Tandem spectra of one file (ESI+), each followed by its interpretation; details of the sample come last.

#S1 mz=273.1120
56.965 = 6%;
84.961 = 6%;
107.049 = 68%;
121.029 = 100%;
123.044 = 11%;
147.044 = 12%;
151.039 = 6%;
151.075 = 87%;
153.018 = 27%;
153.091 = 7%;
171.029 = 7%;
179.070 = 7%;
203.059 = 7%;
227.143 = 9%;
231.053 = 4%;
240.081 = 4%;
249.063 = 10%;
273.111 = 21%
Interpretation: C16H17O4+; most likely C16H16O4 as [M+H]+. No structure assigned. Observed at 188 s.
Peak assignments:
  107.049 C7H7O+
  121.029 C7H5O2+
  123.044 C7H7O2+
  147.044 C9H7O2+
  151.039 C8H7O3+
  151.075 C9H11O2+
  153.018 C7H5O4+
  153.091 C9H13O2+
  179.070 C10H11O3+ (C6H6O lost)
  273.111 C16H17O4+ (precursor)

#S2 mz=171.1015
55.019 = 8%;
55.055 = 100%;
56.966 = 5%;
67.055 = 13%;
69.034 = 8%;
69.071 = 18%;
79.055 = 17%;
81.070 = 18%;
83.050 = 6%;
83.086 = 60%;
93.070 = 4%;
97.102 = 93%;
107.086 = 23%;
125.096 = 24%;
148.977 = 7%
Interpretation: Ion formula C9H15O3+; adduct and structure open. Observed at 193 s.
Peak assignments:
  55.019 C3H3O+
  55.055 C4H7+
  67.055 C5H7+
  69.034 C4H5O+
  69.071 C5H9+
  79.055 C6H7+ (C3H8O3 lost)
  81.070 C6H9+ (C3H6O3 lost)
  83.050 C5H7O+ (C4H8O2 lost)
  83.086 C6H11+ (C3H4O3 lost)
  93.070 C7H9+ (C2H6O3 lost)
  97.102 C7H13+ (C2H2O3 lost)
  107.086 C8H11+ (CH2O2 + H2O lost)
  125.096 C8H13O+ (CH2O2 lost)

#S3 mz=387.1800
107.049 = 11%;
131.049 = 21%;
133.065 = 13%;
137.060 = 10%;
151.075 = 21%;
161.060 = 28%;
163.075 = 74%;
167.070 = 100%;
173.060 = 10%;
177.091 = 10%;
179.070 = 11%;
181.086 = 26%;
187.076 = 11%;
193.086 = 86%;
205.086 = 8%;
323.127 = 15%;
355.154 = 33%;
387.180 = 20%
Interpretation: Ion formula C22H27O6+; adduct and structure open. Observed at 189 s.
Peak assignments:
  107.049 C7H7O+
  131.049 C9H7O+
  133.065 C9H9O+
  137.060 C8H9O2+
  151.075 C9H11O2+
  161.060 C10H9O2+
  163.075 C10H11O2+
  167.070 C9H11O3+
  173.060 C11H9O2+
  177.091 C11H13O2+
  179.070 C10H11O3+
  181.086 C10H13O3+
  187.076 C12H11O2+
  193.086 C11H13O3+
  205.086 C12H13O3+
  323.127 C20H19O4+ (C2H8O2 lost)
  355.154 C21H23O5+ (CH4O lost)
  387.180 C22H27O6+ (precursor)

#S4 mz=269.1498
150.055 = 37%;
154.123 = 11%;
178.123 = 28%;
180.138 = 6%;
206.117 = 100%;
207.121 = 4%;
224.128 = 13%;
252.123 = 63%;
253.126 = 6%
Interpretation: Best ion formula, uncertain: C13H21N2O4+. Observed at 187 s.
Peak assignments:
  150.055 C8H8NO2+
  154.123 C9H16NO+
  178.123 C11H16NO+ (C2H5NO3 lost)
  180.138 C11H18NO+ (C2H3NO3 lost)
  206.117 C12H16NO2+ (CH5NO2 lost)
  224.128 C12H18NO3+ (CH3NO lost)
  252.123 C13H18NO4+ (NH3 lost)

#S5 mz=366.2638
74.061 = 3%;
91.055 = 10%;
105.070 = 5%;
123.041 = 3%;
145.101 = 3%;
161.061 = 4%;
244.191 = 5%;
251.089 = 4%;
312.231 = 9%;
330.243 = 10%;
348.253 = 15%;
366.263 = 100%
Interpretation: C21H36NO4+; most likely C21H35NO4 as [M+H]+. No structure assigned. Observed at 192 s.
Peak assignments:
  74.061 C3H8NO+
  91.055 C7H7+
  105.070 C8H9+
  145.101 C11H13+
  244.191 C13H26NO3+
  330.243 C21H32NO2+ (2 H2O lost)
  348.253 C21H34NO3+ (H2O lost)
  366.263 C21H36NO4+ (precursor)

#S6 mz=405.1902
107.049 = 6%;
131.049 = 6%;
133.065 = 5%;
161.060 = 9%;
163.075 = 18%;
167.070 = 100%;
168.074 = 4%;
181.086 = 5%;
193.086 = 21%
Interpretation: Ion formula C22H29O7+; adduct and structure open. Observed at 188 s.
Peak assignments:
  107.049 C7H7O+
  131.049 C9H7O+
  133.065 C9H9O+
  161.060 C10H9O2+
  163.075 C10H11O2+
  167.070 C9H11O3+
  181.086 C10H13O3+
  193.086 C11H13O3+

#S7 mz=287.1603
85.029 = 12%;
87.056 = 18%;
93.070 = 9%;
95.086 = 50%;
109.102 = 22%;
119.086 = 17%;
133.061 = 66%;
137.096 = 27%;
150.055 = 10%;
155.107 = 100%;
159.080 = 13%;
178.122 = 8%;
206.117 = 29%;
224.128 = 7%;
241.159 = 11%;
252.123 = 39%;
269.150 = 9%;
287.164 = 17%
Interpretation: C13H23N2O5+; most likely C13H22N2O5 as [M+H]+. No structure assigned. Observed at 186 s.
Peak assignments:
  85.029 C4H5O2+
  87.056 C3H7N2O+
  93.070 C7H9+
  95.086 C7H11+
  109.102 C8H13+
  119.086 C9H11+
  133.061 C4H9N2O3+
  137.096 C9H13O+
  150.055 C8H8NO2+
  155.107 C9H15O2+
  159.080 C11H11O+
  178.122 C11H16NO+
  206.117 C12H16NO2+ (CH7NO3 lost)
  224.128 C12H18NO3+ (CH5NO2 lost)
  252.123 C13H18NO4+ (H2O + NH3 lost)
  269.150 C13H21N2O4+ (H2O lost)
  287.164 C13H23N2O5+ (precursor)
Structure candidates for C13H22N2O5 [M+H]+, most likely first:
  CCCCCC(=O)CCC(=O)NC(CC(N)=O)C(=O)O (in silico), p=0.16
  not listed, p=0.84

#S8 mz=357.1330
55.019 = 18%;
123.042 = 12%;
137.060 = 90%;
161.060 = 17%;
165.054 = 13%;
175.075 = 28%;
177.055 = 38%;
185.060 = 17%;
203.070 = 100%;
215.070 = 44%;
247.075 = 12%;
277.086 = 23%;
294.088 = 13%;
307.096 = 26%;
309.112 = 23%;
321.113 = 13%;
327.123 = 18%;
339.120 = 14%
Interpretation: Ion formula C20H21O6+; adduct and structure open. Observed at 194 s.
Peak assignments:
  55.019 C3H3O+
  137.060 C8H9O2+
  161.060 C10H9O2+
  165.054 C9H9O3+
  175.075 C11H11O2+
  177.055 C10H9O3+
  185.060 C12H9O2+
  203.070 C12H11O3+
  215.070 C13H11O3+
  247.075 C17H11O2+
  277.086 C18H13O3+ (C2H8O3 lost)
  294.088 C18H14O4+•
  307.096 C19H15O4+ (CH6O2 lost)
  309.112 C19H17O4+ (CH4O2 lost)
  321.113 C20H17O4+ (2 H2O lost)
  327.123 C19H19O5+ (CH2O lost)

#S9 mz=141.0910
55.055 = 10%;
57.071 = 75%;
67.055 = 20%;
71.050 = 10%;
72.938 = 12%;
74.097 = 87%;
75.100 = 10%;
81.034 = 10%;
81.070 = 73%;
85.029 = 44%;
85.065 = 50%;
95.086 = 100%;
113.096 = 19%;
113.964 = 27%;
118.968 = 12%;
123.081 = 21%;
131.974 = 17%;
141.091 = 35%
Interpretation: C8H13O2+; most likely C8H12O2 as [M+H]+. No structure assigned. Observed at 192 s.
Peak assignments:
  55.055 C4H7+ (C4H6O2 lost)
  57.071 C4H9+ (C4H4O2 lost)
  67.055 C5H7+ (C3H6O2 lost)
  71.050 C4H7O+ (C4H6O lost)
  81.034 C5H5O+ (C3H8O lost)
  81.070 C6H9+ (C2H4O2 lost)
  85.029 C4H5O2+ (C4H8 lost)
  85.065 C5H9O+ (C3H4O lost)
  95.086 C7H11+ (CH2O2 lost)
  113.096 C7H13O+ (CO lost)
  123.081 C8H11O+ (H2O lost)
  141.091 C8H13O2+ (precursor)

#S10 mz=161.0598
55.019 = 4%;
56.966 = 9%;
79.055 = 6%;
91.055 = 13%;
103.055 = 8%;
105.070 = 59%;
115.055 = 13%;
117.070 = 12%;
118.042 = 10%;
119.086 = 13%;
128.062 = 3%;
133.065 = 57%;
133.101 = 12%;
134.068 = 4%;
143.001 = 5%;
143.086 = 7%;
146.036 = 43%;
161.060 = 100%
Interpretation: Ion formula C10H9O2+; adduct and structure open. Observed at 187 s.
Peak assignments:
  55.019 C3H3O+
  79.055 C6H7+ (C4H2O2 lost)
  91.055 C7H7+ (C3H2O2 lost)
  103.055 C8H7+ (C2H2O2 lost)
  105.070 C8H9+ (C2O2 lost)
  115.055 C9H7+ (CH2O2 lost)
  117.070 C9H9+ (CO2 lost)
  118.042 C8H6O+•
  133.065 C9H9O+ (CO lost)
  146.036 C9H6O2+•
  161.060 C10H9O2+ (precursor)

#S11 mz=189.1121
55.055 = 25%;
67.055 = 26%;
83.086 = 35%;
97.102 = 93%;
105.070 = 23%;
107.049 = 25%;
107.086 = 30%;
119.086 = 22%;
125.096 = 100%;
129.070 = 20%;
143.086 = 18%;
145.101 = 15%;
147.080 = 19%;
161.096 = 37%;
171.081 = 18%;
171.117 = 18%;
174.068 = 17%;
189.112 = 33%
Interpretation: Ion formula C9H17O4+; adduct and structure open. Observed at 194 s.
Peak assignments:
  55.055 C4H7+
  67.055 C5H7+
  83.086 C6H11+
  97.102 C7H13+ (C2H4O4 lost)
  105.070 C8H9+ (CH8O4 lost)
  107.049 C7H7O+ (C2H10O3 lost)
  107.086 C8H11+ (CH6O4 lost)
  125.096 C8H13O+ (CH2O2 + H2O lost)
  189.112 C9H17O4+ (precursor)

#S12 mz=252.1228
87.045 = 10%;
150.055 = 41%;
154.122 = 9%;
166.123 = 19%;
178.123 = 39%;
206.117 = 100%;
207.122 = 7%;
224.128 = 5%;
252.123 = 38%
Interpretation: Ion formula C13H18NO4+; adduct and structure open. May be an in-source fragment of S7. Observed at 186 s.
Peak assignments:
  87.045 C4H7O2+
  150.055 C8H8NO2+
  154.122 C9H16NO+ (C4H2O3 lost)
  166.123 C10H16NO+ (C3H2O3 lost)
  178.123 C11H16NO+ (C2H2O3 lost)
  206.117 C12H16NO2+ (CH2O2 lost)
  224.128 C12H18NO3+ (CO lost)
  252.123 C13H18NO4+ (precursor)

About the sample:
Mass spectrometer: Q Exactive
Method: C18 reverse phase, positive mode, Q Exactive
Run type: blank
Dataset: ONR Primary - Stool and Plasma
